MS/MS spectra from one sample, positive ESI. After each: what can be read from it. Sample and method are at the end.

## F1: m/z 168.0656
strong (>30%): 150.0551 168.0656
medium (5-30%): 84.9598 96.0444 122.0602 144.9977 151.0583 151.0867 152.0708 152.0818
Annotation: Composition C8H10NO3+; not identified further. (p = 1.00). RT = 20 s.
Assigned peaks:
  m/z 96.0444 C5H6NO+ (C3H4O2 lost)
  m/z 122.0602 C7H8NO+ (CH2O2 lost)
  m/z 150.0551 C8H8NO2+ (H2O lost)
  m/z 168.0656 C8H10NO3+ (precursor)

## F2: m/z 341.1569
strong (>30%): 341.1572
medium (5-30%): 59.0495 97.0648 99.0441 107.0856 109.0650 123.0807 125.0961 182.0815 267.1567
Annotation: Likely formula C15H26O7 ([M+Na]+, ion C15H26NaO7+). This ion alone may not settle the call. (p = 0.92). RT = 180 s.
Assigned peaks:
  m/z 59.0495 C3H7O+
  m/z 97.0648 C6H9O+
  m/z 99.0441 C5H7O2+
  m/z 107.0856 C8H11+
  m/z 109.0650 C7H9O+
  m/z 123.0807 C8H11O+
  m/z 125.0961 C8H13O+
  m/z 267.1567 C13H24NaO4+ (C2H2O3 lost)
  m/z 341.1572 C15H26NaO7+ (precursor)

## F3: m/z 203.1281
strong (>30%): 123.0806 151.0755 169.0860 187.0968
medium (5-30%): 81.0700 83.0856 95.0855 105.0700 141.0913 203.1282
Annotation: Composition C10H19O4+; not identified further. (p = 0.98). RT = 132 s.
Assigned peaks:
  m/z 81.0700 C6H9+
  m/z 83.0856 C6H11+
  m/z 95.0855 C7H11+
  m/z 105.0700 C8H9+ (C2H10O4 lost)
  m/z 123.0806 C8H11O+ (C2H8O3 lost)
  m/z 141.0913 C8H13O2+ (C2H6O2 lost)
  m/z 151.0755 C9H11O2+ (CH8O2 lost)
  m/z 169.0860 C9H13O3+ (CH6O lost)
  m/z 187.0968 C9H15O4+ (CH4 lost)
  m/z 203.1282 C10H19O4+ (precursor)

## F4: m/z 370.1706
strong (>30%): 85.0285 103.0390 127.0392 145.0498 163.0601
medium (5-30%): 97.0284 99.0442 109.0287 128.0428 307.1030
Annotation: Likely formula C14H24O10 ([M+NH4]+, ion C14H28NO10+). Class: Saccharolipids. (p = 0.99). RT = 70 s.
Assigned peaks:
  m/z 85.0285 C4H5O2+
  m/z 97.0284 C5H5O2+
  m/z 99.0442 C5H7O2+
  m/z 103.0390 C4H7O3+
  m/z 109.0287 C6H5O2+
  m/z 127.0392 C6H7O3+
  m/z 145.0498 C6H9O4+
  m/z 163.0601 C6H11O5+
  m/z 307.1030 C12H19O9+ (C2H9NO lost)
Ranked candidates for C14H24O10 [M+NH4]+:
  CCOC1OC(COC(=O)CC(C)(O)CC(=O)O)C(O)C(O)C1O 0.23
  CCOC1OC(CO)C(OC(=O)CC(C)(O)CC(=O)O)C(O)C1O 0.07
  not listed 0.70

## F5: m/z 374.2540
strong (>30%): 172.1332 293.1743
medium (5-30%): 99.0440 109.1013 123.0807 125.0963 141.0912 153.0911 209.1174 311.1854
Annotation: Composition C19H36NO6+; not identified further. (p = 0.91). RT = 186 s.
Assigned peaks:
  m/z 99.0440 C5H7O2+
  m/z 109.1013 C8H13+
  m/z 123.0807 C8H11O+
  m/z 125.0963 C8H13O+
  m/z 141.0912 C8H13O2+
  m/z 153.0911 C9H13O2+
  m/z 172.1332 C9H18NO2+
  m/z 293.1743 C17H25O4+ (C2H11NO2 lost)
  m/z 311.1854 C17H27O5+ (C2H9NO lost)

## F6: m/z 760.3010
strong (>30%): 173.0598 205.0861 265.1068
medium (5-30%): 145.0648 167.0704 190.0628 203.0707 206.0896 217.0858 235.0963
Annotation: Putatively Eleutheroside E (C34H46O18, [M+NH4]+): COc1cc(C2OCC3C(c4cc(OC)c(OC5OC(CO)C(O)C(O)C5O)c(OC)c4)OCC23)cc(OC)c1OC1OC(CO)C(O)C(O)C1O A positional isomer or stereoisomer could give the same spectrum. Class: Lignans, neolignans and related compounds / Lignan glycosides. RT = 158 s.
Assigned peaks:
  m/z 145.0648 C10H9O+
  m/z 167.0704 C9H11O3+
  m/z 173.0598 C11H9O2+
  m/z 190.0628 C11H10O3+•
  m/z 203.0707 C12H11O3+
  m/z 205.0861 C12H13O3+
  m/z 217.0858 C13H13O3+
  m/z 235.0963 C13H15O4+
  m/z 265.1068 C14H17O5+

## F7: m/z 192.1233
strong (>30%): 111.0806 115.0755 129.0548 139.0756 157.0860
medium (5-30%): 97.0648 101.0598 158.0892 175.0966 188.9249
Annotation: Likely formula C8H14O4 ([M+NH4]+, ion C8H18NO4+). (p = 0.97). RT = 31 s.
Assigned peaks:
  m/z 97.0648 C6H9O+ (C2H9NO3 lost)
  m/z 101.0598 C5H9O2+ (C3H9NO2 lost)
  m/z 111.0806 C7H11O+ (CH7NO3 lost)
  m/z 115.0755 C6H11O2+ (C2H7NO2 lost)
  m/z 129.0548 C6H9O3+ (C2H9NO lost)
  m/z 139.0756 C8H11O2+ (2 H2O + NH3 lost)
  m/z 157.0860 C8H13O3+ (H2O + NH3 lost)
  m/z 175.0966 C8H15O4+ (NH3 lost)

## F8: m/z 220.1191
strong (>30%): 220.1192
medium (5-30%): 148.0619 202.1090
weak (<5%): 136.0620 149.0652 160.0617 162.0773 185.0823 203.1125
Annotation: C10H13N5O, seen as [M+H]+; assigned to Zeatin, CC(=CCNc1nc[nH]c2ncnc1-2)CO. Class: Imidazopyrimidines. (p = 0.90). RT = 18 s.
Assigned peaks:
  m/z 136.0620 C5H6N5+ protonated adenine
  m/z 148.0619 C6H6N5+ (piece *CNc1nc[nH]c2ncnc1-2)
  m/z 160.0617 C7H6N5+ (C3H8O lost)
  m/z 185.0823 C10H9N4+ (H2O + NH3 lost)
  m/z 202.1090 C10H12N5+ (H2O lost)
  m/z 220.1192 C10H14N5O+ (precursor)
Ranked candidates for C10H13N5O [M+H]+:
  Zeatin, CC(=CCNc1nc[nH]c2ncnc1-2)CO 0.90
  not listed 0.10

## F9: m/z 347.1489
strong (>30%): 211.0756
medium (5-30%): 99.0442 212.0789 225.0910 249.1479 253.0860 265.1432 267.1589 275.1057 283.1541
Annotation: Likely formula C19H22O6 ([M+H]+, ion C19H23O6+). (p = 0.97). RT = 139 s.
Assigned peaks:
  m/z 99.0442 C5H7O2+
  m/z 211.0756 C14H11O2+
  m/z 225.0910 C15H13O2+
  m/z 249.1479 C15H21O3+ (C4H2O3 lost)
  m/z 253.0860 C16H13O3+ (C3H10O3 lost)
  m/z 265.1432 C15H21O4+ (C4H2O2 lost)
Ranked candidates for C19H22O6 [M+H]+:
  Oc1ccc2cc1-c1cc(ccc1O)CC(O)C(O)CC(O)C(O)C2 0.22
  Oc1ccc2cc1-c1cc(ccc1O)CC(O)C(O)C(O)CC(O)C2 0.06
  not listed 0.72

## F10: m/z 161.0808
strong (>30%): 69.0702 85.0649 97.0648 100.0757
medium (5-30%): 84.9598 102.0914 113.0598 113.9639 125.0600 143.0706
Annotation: Likely formula C7H12O4 ([M+H]+, ion C7H13O4+). (p = 0.96). RT = 26 s.
Assigned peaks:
  m/z 69.0702 C5H9+ (C2H4O4 lost)
  m/z 85.0649 C5H9O+ (C2H4O3 lost)
  m/z 97.0648 C6H9O+ (CH2O2 + H2O lost)
  m/z 113.0598 C6H9O2+ (CH4O2 lost)
  m/z 125.0600 C7H9O2+ (2 H2O lost)
  m/z 143.0706 C7H11O3+ (H2O lost)

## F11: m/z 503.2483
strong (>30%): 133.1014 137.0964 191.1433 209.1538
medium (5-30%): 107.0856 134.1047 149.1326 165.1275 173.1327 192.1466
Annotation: Composition C24H39O11+; not identified further. Class: Fatty Acyls. (p = 1.00). RT = 168 s.
Assigned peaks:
  m/z 107.0856 C8H11+
  m/z 133.1014 C10H13+
  m/z 137.0964 C9H13O+
  m/z 149.1326 C11H17+
  m/z 165.1275 C11H17O+
  m/z 173.1327 C13H17+
  m/z 191.1433 C13H19O+
  m/z 209.1538 C13H21O2+

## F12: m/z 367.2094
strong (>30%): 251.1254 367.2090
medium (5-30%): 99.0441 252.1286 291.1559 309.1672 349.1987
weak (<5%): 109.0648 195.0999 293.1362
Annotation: Likely formula C18H32O6 ([M+Na]+, ion C18H32NaO6+). This ion alone may not settle the call. (p = 0.92). RT = 190 s.
Assigned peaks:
  m/z 99.0441 C5H7O2+
  m/z 109.0648 C7H9O+
  m/z 195.0999 C9H16NaO3+
  m/z 251.1254 C12H20NaO4+
  m/z 291.1559 C15H24NaO4+ (C3H8O2 lost)
  m/z 293.1362 C14H22NaO5+ (C4H10O lost)
  m/z 309.1672 C15H26NaO5+ (C3H6O lost)
  m/z 349.1987 C18H30NaO5+ (H2O lost)
  m/z 367.2090 C18H32NaO6+ (precursor)

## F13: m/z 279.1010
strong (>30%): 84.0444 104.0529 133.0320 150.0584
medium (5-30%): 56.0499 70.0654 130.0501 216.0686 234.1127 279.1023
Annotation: Neutral formula C10H18N2O5S ([M+H]+); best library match gamma-Glutamylmethionine, SMILES CSCCC(NC(=O)CCC(N)C(=O)O)C(=O)O. (Organic acids and derivatives / Carboxylic acids and derivatives). RT = 31 s.
Assigned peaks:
  m/z 56.0499 C3H6N+
  m/z 84.0444 C4H6NO+
  m/z 104.0529 C4H10NS+
  m/z 130.0501 C5H8NO3+ (piece *C(=O)CCC(N)C(=O)O)
  m/z 133.0320 C5H9O2S+ (piece *C(CCSC)C(=O)O)
  m/z 150.0584 C5H12NO2S+ (piece *NC(CCSC)C(=O)O)
  m/z 216.0686 C9H14NO3S+ (CH5NO2 lost)
  m/z 279.1023 C10H19N2O5S+ (precursor)

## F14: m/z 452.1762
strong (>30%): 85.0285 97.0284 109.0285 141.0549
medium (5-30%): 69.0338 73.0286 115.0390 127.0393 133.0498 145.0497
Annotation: Likely formula C18H26O12 ([M+NH4]+, ion C18H30NO12+). Class: Organooxygen compounds. (p = 0.98). RT = 29 s.
Assigned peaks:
  m/z 69.0338 C4H5O+
  m/z 73.0286 C3H5O2+
  m/z 85.0285 C4H5O2+
  m/z 97.0284 C5H5O2+
  m/z 109.0285 C6H5O2+
  m/z 115.0390 C5H7O3+
  m/z 127.0393 C6H7O3+
  m/z 133.0498 C5H9O4+
  m/z 141.0549 C7H9O3+
  m/z 145.0497 C6H9O4+
Ranked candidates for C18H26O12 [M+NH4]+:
  COc1cc(OC2OC(COC3OCC(O)C(O)C3O)C(O)C(O)C2O)ccc1O 0.30
  Capparoside a, COc1cc(O)ccc1OC1OC(COC2OCC(O)C(O)C2O)C(O)C(O)C1O 0.11
  not listed 0.59

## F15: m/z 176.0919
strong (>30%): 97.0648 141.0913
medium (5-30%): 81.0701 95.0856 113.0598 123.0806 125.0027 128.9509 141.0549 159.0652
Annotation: Composition C7H14NO4+; not identified further. (p = 1.00). RT = 40 s.
Assigned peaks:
  m/z 81.0701 C6H9+ (CH5NO4 lost)
  m/z 97.0648 C6H9O+ (CH5NO3 lost)
  m/z 113.0598 C6H9O2+ (CH5NO2 lost)
  m/z 141.0549 C7H9O3+ (H2O + NH3 lost)
  m/z 159.0652 C7H11O4+ (NH3 lost)

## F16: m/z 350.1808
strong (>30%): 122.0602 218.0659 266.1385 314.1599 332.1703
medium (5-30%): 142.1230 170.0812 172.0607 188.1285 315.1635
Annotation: Likely formula C15H27NO8 ([M+H]+, ion C15H28NO8+). (p = 0.99). RT = 119 s.
Assigned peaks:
  m/z 122.0602 C7H8NO+
  m/z 142.1230 C8H16NO+
  m/z 170.0812 C8H12NO3+
  m/z 172.0607 C7H10NO4+
  m/z 188.1285 C9H18NO3+
  m/z 218.0659 C8H12NO6+
  m/z 266.1385 C14H20NO4+ (CH8O4 lost)
  m/z 314.1599 C15H24NO6+ (2 H2O lost)
  m/z 332.1703 C15H26NO7+ (H2O lost)

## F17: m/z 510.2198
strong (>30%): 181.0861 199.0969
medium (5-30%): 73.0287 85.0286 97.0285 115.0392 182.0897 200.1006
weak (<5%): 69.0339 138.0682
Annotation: Likely formula C21H32O13 ([M+NH4]+, ion C21H36NO13+). (p = 0.93). RT = 83 s.
Assigned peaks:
  m/z 69.0339 C4H5O+
  m/z 73.0287 C3H5O2+
  m/z 85.0286 C4H5O2+
  m/z 97.0285 C5H5O2+
  m/z 115.0392 C5H7O3+
  m/z 181.0861 C10H13O3+
  m/z 199.0969 C10H15O4+

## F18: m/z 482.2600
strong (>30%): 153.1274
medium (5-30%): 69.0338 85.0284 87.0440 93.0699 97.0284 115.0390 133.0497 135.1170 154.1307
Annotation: Level 3: related to the [M+NH4]+ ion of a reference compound, CC(O)C=CC1C(C)CC(OC2OC(COC3OCC(O)(CO)C3O)C(O)C(O)C2O)CC1(C)C, with -C3H6 (-42.0470 Da). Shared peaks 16, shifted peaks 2. Ion C21H40NO11+, neutral C21H36O11. The formula is firmer than the structure. RT = 170 s.
Assigned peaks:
  m/z 69.0338 C4H5O+
  m/z 85.0284 C4H5O2+
  m/z 87.0440 C4H7O2+
  m/z 93.0699 C7H9+
  m/z 97.0284 C5H5O2+
  m/z 115.0390 C5H7O3+
  m/z 133.0497 C5H9O4+
  m/z 135.1170 C10H15+
  m/z 153.1274 C10H17O+

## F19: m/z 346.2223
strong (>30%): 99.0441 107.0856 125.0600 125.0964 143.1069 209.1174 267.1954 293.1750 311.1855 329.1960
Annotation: Likely formula C17H28O6 ([M+NH4]+, ion C17H32NO6+). (p = 0.94). RT = 186 s.
Assigned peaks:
  m/z 99.0441 C5H7O2+
  m/z 107.0856 C8H11+
  m/z 125.0600 C7H9O2+
  m/z 125.0964 C8H13O+
  m/z 143.1069 C8H15O2+
  m/z 267.1954 C16H27O3+ (CH5NO3 lost)
  m/z 293.1750 C17H25O4+ (2 H2O + NH3 lost)
  m/z 311.1855 C17H27O5+ (H2O + NH3 lost)
  m/z 329.1960 C17H29O6+ (NH3 lost)

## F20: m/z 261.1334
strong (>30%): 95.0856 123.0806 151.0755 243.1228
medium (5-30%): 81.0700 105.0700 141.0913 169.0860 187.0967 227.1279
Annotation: Likely formula C12H20O6 ([M+H]+, ion C12H21O6+). (p = 0.81). RT = 146 s.
Assigned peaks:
  m/z 81.0700 C6H9+
  m/z 95.0856 C7H11+
  m/z 105.0700 C8H9+
  m/z 123.0806 C8H11O+
  m/z 141.0913 C8H13O2+
  m/z 151.0755 C9H11O2+
  m/z 169.0860 C9H13O3+ (C3H8O3 lost)
  m/z 187.0967 C9H15O4+ (C3H6O2 lost)
  m/z 243.1228 C12H19O5+ (H2O lost)

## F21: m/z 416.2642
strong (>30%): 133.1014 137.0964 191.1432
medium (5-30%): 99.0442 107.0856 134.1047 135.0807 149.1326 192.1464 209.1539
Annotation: Likely formula C21H34O7 ([M+NH4]+, ion C21H38NO7+). (p = 0.96). RT = 175 s.
Assigned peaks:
  m/z 99.0442 C5H7O2+
  m/z 107.0856 C8H11+
  m/z 133.1014 C10H13+
  m/z 135.0807 C9H11O+
  m/z 137.0964 C9H13O+
  m/z 149.1326 C11H17+
  m/z 191.1432 C13H19O+
  m/z 209.1539 C13H21O2+

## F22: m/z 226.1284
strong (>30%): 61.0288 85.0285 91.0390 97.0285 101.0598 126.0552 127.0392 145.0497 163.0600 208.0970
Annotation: Composition C8H20NO6+; not identified further. Class: Organooxygen compounds. (p = 0.98). RT = 21 s.
Assigned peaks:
  m/z 61.0288 C2H5O2+
  m/z 85.0285 C4H5O2+
  m/z 91.0390 C3H7O3+
  m/z 97.0285 C5H5O2+
  m/z 101.0598 C5H9O2+
  m/z 127.0392 C6H7O3+ (C2H13NO3 lost)
  m/z 145.0497 C6H9O4+ (C2H11NO2 lost)
  m/z 163.0600 C6H11O5+ (C2H9NO lost)

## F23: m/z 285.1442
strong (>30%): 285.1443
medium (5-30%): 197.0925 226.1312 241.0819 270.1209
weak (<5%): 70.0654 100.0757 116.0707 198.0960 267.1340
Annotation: Composition C13H21N2O5+; not identified further. Class: Carboxylic acids and derivatives. (p = 1.00). RT = 29 s.
Assigned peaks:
  m/z 70.0654 C4H8N+
  m/z 100.0757 C5H10NO+
  m/z 116.0707 C5H10NO2+
  m/z 197.0925 C9H13N2O3+ (C4H8O2 lost)
  m/z 226.1312 C11H18N2O3+•
  m/z 241.0819 C10H13N2O5+ (C3H8 lost)
  m/z 267.1340 C13H19N2O4+ (H2O lost)
  m/z 270.1209 C12H18N2O5+•
  m/z 285.1443 C13H21N2O5+ (precursor)

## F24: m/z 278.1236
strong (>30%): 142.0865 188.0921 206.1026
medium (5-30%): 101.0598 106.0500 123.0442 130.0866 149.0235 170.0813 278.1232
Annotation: Likely formula C11H19NO7 ([M+H]+, ion C11H20NO7+). Class: Carboxylic acids and derivatives. (p = 0.96). RT = 36 s.
Assigned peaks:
  m/z 101.0598 C5H9O2+
  m/z 106.0500 C3H8NO3+
  m/z 123.0442 C7H7O2+
  m/z 130.0866 C6H12NO2+
  m/z 142.0865 C7H12NO2+
  m/z 149.0235 C8H5O3+
  m/z 170.0813 C8H12NO3+
  m/z 188.0921 C8H14NO4+ (C3H6O3 lost)
  m/z 206.1026 C8H16NO5+ (C3H4O2 lost)
  m/z 278.1232 C11H20NO7+ (precursor)

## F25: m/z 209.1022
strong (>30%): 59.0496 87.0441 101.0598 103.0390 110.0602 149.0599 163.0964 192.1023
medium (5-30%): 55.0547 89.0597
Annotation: Composition C8H17O6+; not identified further. (p = 0.97). RT = 36 s.
Assigned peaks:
  m/z 55.0547 C4H7+
  m/z 59.0496 C3H7O+
  m/z 87.0441 C4H7O2+
  m/z 89.0597 C4H9O2+
  m/z 101.0598 C5H9O2+
  m/z 103.0390 C4H7O3+
  m/z 163.0964 C7H15O4+ (CH2O2 lost)

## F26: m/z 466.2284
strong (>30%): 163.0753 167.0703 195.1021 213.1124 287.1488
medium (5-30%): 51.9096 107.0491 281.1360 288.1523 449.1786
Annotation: Likely formula C20H32O11 ([M+NH4]+, ion C20H36NO11+). (p = 0.96). RT = 147 s.
Assigned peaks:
  m/z 107.0491 C7H7O+
  m/z 163.0753 C10H11O2+
  m/z 167.0703 C9H11O3+
  m/z 195.1021 C11H15O3+
  m/z 213.1124 C11H17O4+
  m/z 287.1488 C14H23O6+
Ranked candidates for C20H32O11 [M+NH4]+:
  COc1cc(CCCO)cc(OC)c1OC(CO)COC1OC(CO)C(O)C(O)C1O (in silico) 0.14
  COc1cc(OC(CO)COC2OC(CO)C(O)C(O)C2O)c(OC)cc1CCCO 0.06
  not listed 0.80

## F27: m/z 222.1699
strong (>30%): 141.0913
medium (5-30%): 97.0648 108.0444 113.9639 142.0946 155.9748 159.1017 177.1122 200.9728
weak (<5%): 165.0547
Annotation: Likely formula C10H20O4 ([M+NH4]+, ion C10H24NO4+). (p = 0.96). RT = 42 s.
Assigned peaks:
  m/z 97.0648 C6H9O+
  m/z 141.0913 C8H13O2+ (C2H11NO2 lost)
  m/z 159.1017 C8H15O3+ (C2H9NO lost)
  m/z 177.1122 C8H17O4+ (C2H7N lost)

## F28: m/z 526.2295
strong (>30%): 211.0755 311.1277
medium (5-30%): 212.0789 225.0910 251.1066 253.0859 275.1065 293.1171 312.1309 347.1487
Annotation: Likely formula C25H32O11 ([M+NH4]+, ion C25H36NO11+). Class: Diarylheptanoids. (p = 0.99). RT = 139 s.
Assigned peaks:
  m/z 211.0755 C14H11O2+
  m/z 225.0910 C15H13O2+
  m/z 251.1066 C17H15O2+
  m/z 253.0859 C16H13O3+
  m/z 275.1065 C19H15O2+
  m/z 347.1487 C19H23O6+

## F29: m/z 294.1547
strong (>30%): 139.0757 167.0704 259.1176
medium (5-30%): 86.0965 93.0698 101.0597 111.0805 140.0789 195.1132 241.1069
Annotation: Likely formula C12H20O7 ([M+NH4]+, ion C12H24NO7+). (p = 0.95). RT = 130 s.
Assigned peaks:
  m/z 93.0698 C7H9+
  m/z 101.0597 C5H9O2+
  m/z 111.0805 C7H11O+
  m/z 139.0757 C8H11O2+
  m/z 167.0704 C9H11O3+
  m/z 241.1069 C12H17O5+ (2 H2O + NH3 lost)
  m/z 259.1176 C12H19O6+ (H2O + NH3 lost)

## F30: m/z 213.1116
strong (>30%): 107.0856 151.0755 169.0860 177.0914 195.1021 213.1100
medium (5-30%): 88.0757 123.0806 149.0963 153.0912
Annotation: Not annotated. RT = 82 s
